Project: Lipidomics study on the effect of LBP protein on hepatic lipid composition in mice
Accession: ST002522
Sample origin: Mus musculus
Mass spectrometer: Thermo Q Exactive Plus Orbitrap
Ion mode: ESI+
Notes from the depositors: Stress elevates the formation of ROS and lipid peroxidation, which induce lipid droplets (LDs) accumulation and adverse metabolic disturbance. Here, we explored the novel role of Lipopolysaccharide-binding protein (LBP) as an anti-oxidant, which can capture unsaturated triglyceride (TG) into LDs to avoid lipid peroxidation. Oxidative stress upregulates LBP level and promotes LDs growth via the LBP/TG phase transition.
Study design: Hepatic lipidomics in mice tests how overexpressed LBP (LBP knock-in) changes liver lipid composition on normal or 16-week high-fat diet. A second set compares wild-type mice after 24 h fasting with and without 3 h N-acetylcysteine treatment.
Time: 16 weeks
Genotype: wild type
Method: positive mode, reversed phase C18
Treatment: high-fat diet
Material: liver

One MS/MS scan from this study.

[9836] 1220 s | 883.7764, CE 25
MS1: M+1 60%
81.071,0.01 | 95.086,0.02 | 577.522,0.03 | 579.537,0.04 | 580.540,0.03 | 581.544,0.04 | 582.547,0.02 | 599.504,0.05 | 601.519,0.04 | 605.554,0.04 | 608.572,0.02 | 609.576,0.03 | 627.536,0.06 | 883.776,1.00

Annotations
9836 (883.7764): Likely formula C55H104O6 ([M+Na]+, ion C55H104NaO6+). Likely class: Glycerolipids.
Peak formulas, by exact mass: 883.776 C55H104NaO6+ precursor | 627.536 C39H72NaO4+ | 599.504 C37H68NaO4+ | 579.537 C35H72NaO4+ | 95.086 C7H11+ | 81.071 C6H9+
